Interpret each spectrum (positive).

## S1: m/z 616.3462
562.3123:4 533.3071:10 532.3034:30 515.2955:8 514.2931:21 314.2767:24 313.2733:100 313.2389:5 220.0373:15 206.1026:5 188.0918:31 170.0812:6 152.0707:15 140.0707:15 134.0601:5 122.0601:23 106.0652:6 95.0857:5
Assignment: Ion C27H55NO12P+, likely [M+H]+ of C27H54NO12P; structure open. Likely class: Glycerophospholipids. Confidence 0.93. tR 5.0 min.
Peak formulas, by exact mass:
- 532.3034 C26H47NO8P+ loss of CH8O4
- 514.2931 C26H45NO7P+ loss of CH10O5
- 313.2733 C19H37O3+
- 313.2389 C18H33O4+
- 220.0373 C7H11NO5P+
- 206.1026 C8H16NO5+
- 188.0918 C8H14NO4+
- 170.0812 C8H12NO3+
- 152.0707 C8H10NO2+
- 140.0707 C7H10NO2+
- 134.0601 C8H8NO+
- 122.0601 C7H8NO+
- 106.0652 C7H8N+
- 95.0857 C7H11+
Candidates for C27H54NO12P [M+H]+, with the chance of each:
- CCCCCCCCCCCCCCCC(=O)OCC(O)COP(=O)(O)OCCNCC1(O)OCC(O)C(O)C1O: 24%
- CCCCCCCCCCCCCCCC(=O)OC(CO)COP(=O)(O)OCCNCC1(O)OCC(O)C(O)C1O: 9%
- other: 67%

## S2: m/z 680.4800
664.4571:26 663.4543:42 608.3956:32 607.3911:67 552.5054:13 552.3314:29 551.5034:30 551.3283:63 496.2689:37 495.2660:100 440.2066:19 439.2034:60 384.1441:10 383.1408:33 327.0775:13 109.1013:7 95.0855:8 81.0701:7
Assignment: The ion is C42H67NO4P+. Likely class: Organic phosphoric acids and derivatives. Confidence 0.94. tR 6.0 min.
Peak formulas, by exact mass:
- 663.4543 C42H64O4P+ loss of NH3
- 607.3911 C38H56O4P+ loss of C4H11N
- 551.5034 C38H65NO+•
- 551.3283 C34H48O4P+ loss of C8H19N
- 495.2660 C30H40O4P+ loss of C12H27N
- 439.2034 C26H32O4P+
- 383.1408 C22H24O4P+
- 327.0775 C18H16O4P+
- 109.1013 C8H13+
- 95.0855 C7H11+
- 81.0701 C6H9+

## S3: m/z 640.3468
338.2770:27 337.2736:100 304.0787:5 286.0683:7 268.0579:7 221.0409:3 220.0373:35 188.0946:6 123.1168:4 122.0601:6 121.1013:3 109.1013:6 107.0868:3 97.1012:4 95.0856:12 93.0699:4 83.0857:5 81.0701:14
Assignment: The ion is C29H55NO12P+. Likely class: Glycerophospholipids. Confidence 1.00. tR 4.9 min.
Peak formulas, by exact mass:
- 337.2736 C21H37O3+
- 304.0787 C8H19NO9P+
- 286.0683 C8H17NO8P+
- 268.0579 C8H15NO7P+
- 220.0373 C7H11NO5P+
- 122.0601 C7H8NO+
- 109.1013 C8H13+
- 95.0856 C7H11+
- 93.0699 C7H9+
- 83.0857 C6H11+
- 81.0701 C6H9+

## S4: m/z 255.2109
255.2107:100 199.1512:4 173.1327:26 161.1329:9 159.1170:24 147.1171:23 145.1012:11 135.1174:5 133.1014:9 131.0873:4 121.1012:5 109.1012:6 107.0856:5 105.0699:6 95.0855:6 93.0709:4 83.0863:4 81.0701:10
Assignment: The ion is C19H27+. Likely class: Steroids and steroid derivatives. Confidence 1.00. tR 5.7 min.
Peak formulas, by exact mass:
- 255.2107 precursor
- 173.1327 C13H17+ loss of C6H10
- 161.1329 C12H17+ loss of C7H10
- 159.1170 C12H15+ loss of C7H12
- 147.1171 C11H15+ loss of C8H12
- 145.1012 C11H13+ loss of C8H14
- 135.1174 C10H15+ loss of C9H12
- 133.1014 C10H13+ loss of C9H14
- 121.1012 C9H13+ loss of C10H14
- 109.1012 C8H13+ loss of C11H14
- 107.0856 C8H11+ loss of C11H16
- 105.0699 C8H9+ loss of C11H18
- 95.0855 C7H11+ loss of C12H16
- 93.0709 C7H9+ loss of C12H18
- 83.0863 C6H11+ loss of C13H16
- 81.0701 C6H9+ loss of C13H18
Candidates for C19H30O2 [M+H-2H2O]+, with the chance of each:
- CC12C=CCC1C1C(O)CC3CC(O)CCC3(C)C1CC2: 10%
- other: 90%

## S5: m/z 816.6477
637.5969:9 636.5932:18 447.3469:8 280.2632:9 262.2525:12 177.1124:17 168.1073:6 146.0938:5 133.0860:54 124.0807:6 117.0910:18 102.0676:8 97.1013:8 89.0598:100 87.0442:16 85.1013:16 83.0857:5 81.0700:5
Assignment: Ion C42H90NO13+, likely [M+NH4]+ of C42H86O13; structure open. Likely class: Organooxygen compounds. Confidence 0.92. tR 6.2 min.
Peak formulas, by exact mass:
- 636.5932 C40H78NO4+ loss of C2H12O9
- 447.3469 C28H47O4+
- 280.2632 C18H34NO+
- 262.2525 C18H32N+
- 177.1124 C8H17O4+
- 133.0860 C6H13O3+
- 117.0910 C6H13O2+
- 97.1013 C7H13+
- 89.0598 C4H9O2+
- 87.0442 C4H7O2+
- 85.1013 C6H13+
- 83.0857 C6H11+
- 81.0700 C6H9+
Candidates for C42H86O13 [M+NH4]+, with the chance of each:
- CCCCCCCCCCCCCCCCCCOCCOCCOCCOCCOCCOCCOCCOCCOCCOCCOCCOCCO: 30%
- other: 70%

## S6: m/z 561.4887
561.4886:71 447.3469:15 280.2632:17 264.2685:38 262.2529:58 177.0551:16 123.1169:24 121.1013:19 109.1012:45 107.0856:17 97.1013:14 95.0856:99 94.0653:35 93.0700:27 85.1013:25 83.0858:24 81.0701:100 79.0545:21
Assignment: The ion is C36H65O4+. Likely class: Fatty Acyls. Confidence 0.99. tR 5.8 min.
Peak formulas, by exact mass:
- 561.4886 precursor
- 447.3469 C28H47O4+ loss of C8H18
- 177.0551 C10H9O3+
- 123.1169 C9H15+
- 121.1013 C9H13+
- 109.1012 C8H13+
- 107.0856 C8H11+
- 97.1013 C7H13+
- 95.0856 C7H11+
- 93.0700 C7H9+
- 85.1013 C6H13+
- 83.0858 C6H11+
- 81.0701 C6H9+
- 79.0545 C6H7+

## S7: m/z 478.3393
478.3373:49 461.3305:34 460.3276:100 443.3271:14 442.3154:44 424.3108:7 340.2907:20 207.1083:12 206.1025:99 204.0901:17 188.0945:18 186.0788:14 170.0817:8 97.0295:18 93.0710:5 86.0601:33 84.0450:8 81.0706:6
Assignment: Ion C24H48NO8+, likely [M+H]+ of C24H47NO8; structure open. Confidence 0.93. tR 4.5 min.
Peak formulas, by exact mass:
- 478.3373 precursor
- 460.3276 C24H46NO7+ loss of H2O
- 442.3154 C24H44NO6+ loss of 2 H2O
- 206.1025 C8H16NO5+
- 170.0817 C8H12NO3+
- 97.0295 C5H5O2+
- 86.0601 C4H8NO+
- 84.0450 C4H6NO+
- 81.0706 C6H9+

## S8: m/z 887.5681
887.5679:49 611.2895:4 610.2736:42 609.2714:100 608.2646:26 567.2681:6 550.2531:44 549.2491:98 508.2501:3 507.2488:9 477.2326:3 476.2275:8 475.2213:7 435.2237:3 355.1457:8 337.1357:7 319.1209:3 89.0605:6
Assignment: Ion C55H75N4O6+, likely [M+H]+ of C55H74N4O6; structure open. Likely class: Tetrapyrroles and derivatives. Confidence 0.92. tR 6.1 min.
Peak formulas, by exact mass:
- 887.5679 precursor
- 609.2714 C35H37N4O6+
- 608.2646 C35H36N4O6+•
- 549.2491 C33H33N4O4+
- 507.2488 C29H35N2O6+
- 475.2213 C28H31N2O5+
- 355.1457 C23H19N2O2+
- 337.1357 C23H17N2O+
Candidates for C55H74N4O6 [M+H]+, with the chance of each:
- Bacteriochlorophyll B, CC=C1c2cc3[nH]c4c(c3C)C(=O)C(C(=O)OC)c4c3nc(cc4[nH]c(cc(n2)C1C)c(C(C)=O)c4C)C(C)C3CCC(=O)OCC=C(C)CCCC(C)CCCC(C)CCCC(C)C: 19%
- C=Cc1c2[nH]c(c1C)C=C1NC(=C3c4[nH]c(c(C)c4C(=O)C3C(=O)OC)C=c3[nH]c(c(C=O)c3CC)=C2)C(CCC(=O)OCC=C(C)CCCC(C)CCCC(C)CCCC(C)C)C1C: 6%
- C=CC1=C(C)C2=NC1=CC1=NC(=CC3=C(C)C4=C(O)C(C(=O)OC)C(=C5NC(=C2)C(C)C5CCC(=O)OCC=C(C)CCCC(C)CCCC(C)CCCC(C)C)C4=N3)C(CC)=C1OC: 4%
- other: 71%

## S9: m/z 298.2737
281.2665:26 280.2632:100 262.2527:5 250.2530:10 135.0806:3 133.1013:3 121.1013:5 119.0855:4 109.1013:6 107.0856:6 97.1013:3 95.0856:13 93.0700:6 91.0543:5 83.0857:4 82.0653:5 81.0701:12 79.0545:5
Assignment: The ion is C18H36NO2+. Confidence 1.00. tR 4.9 min.
Peak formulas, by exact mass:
- 280.2632 C18H34NO+ loss of H2O
- 262.2527 C18H32N+ loss of 2 H2O
- 250.2530 C17H32N+ loss of CH4O2
- 121.1013 C9H13+ loss of C9H23NO2
- 109.1013 C8H13+ loss of C10H23NO2
- 107.0856 C8H11+ loss of C10H25NO2
- 95.0856 C7H11+
- 93.0700 C7H9+
- 91.0543 C7H7+
- 83.0857 C6H11+
- 82.0653 C5H8N+
- 81.0701 C6H9+
- 79.0545 C6H7+

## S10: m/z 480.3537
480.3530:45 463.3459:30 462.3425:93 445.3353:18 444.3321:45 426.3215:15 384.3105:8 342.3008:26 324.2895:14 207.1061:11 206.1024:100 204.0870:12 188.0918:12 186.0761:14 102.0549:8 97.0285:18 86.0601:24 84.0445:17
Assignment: The ion is C24H50NO8+. Confidence 0.98. tR 4.8 min.
Peak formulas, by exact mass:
- 480.3530 precursor
- 462.3425 C24H48NO7+ loss of H2O
- 444.3321 C24H46NO6+ loss of 2 H2O
- 426.3215 C24H44NO5+ loss of 3 H2O
- 384.3105 C22H42NO4+ loss of C2H8O4
- 342.3008 C20H40NO3+ loss of C4H10O5
- 206.1024 C8H16NO5+
- 204.0870 C8H14NO5+
- 188.0918 C8H14NO4+
- 186.0761 C8H12NO4+
- 102.0549 C4H8NO2+
- 97.0285 C5H5O2+
- 86.0601 C4H8NO+
- 84.0445 C4H6NO+

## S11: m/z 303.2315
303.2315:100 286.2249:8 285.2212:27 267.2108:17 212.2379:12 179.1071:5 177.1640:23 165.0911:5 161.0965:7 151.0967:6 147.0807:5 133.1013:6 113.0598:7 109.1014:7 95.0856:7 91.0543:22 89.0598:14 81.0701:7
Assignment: Best ion formula, uncertain: C20H31O2+. Confidence 0.80. tR 5.4 min.
Peak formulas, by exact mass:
- 303.2315 precursor
- 285.2212 C20H29O+ loss of H2O
- 267.2108 C20H27+ loss of 2 H2O
- 179.1071 C11H15O2+ loss of C9H16
- 177.1640 C13H21+ loss of C7H10O2
- 165.0911 C10H13O2+ loss of C10H18
- 161.0965 C11H13O+ loss of C9H18O
- 147.0807 C10H11O+ loss of C10H20O
- 133.1013 C10H13+ loss of C10H18O2
- 113.0598 C6H9O2+ loss of C14H22
- 109.1014 C8H13+ loss of C12H18O2
- 95.0856 C7H11+
- 91.0543 C7H7+
- 81.0701 C6H9+

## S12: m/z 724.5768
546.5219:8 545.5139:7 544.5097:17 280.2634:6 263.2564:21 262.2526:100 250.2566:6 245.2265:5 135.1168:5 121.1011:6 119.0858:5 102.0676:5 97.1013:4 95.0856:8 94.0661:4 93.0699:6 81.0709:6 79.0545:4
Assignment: Level 3: C42H77NO8 | [M+H]+ | HexCer 18:2;O2/18:1 or isomer. Compound class: hexosylceramide. tR 6.8 min.
Peak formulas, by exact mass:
- 546.5219 C36H68NO2+ loss of C6H10O6
- 544.5097 C36H66NO2+ loss of C6H12O6
- 280.2634 C18H34NO+
- 262.2526 C18H32N+
- 245.2265 C18H29+
- 135.1168 C10H15+
- 121.1011 C9H13+
- 119.0858 C9H11+
- 97.1013 C7H13+
- 95.0856 C7H11+
- 94.0661 C6H8N+
- 93.0699 C7H9+

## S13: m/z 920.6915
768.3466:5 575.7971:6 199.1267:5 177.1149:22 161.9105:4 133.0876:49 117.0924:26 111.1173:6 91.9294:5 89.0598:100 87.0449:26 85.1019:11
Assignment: The ion is C46H98NO16+. Likely class: Organooxygen compounds. Confidence 0.96. tR 5.9 min.
Peak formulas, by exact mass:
- 177.1149 C11H15NO+•
- 111.1173 C8H15+
- 89.0598 C4H9O2+
- 87.0449 C4H7O2+
- 85.1019 C6H13+

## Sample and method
Species: Zea mays
Mass spectrometer: Q-Exactive
Preparation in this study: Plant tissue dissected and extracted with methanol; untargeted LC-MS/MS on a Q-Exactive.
Material: corn plant tissue
Treatment: untreated control
Extract: methanol
Study: Corn-Bacillus Interaction V
Keywords: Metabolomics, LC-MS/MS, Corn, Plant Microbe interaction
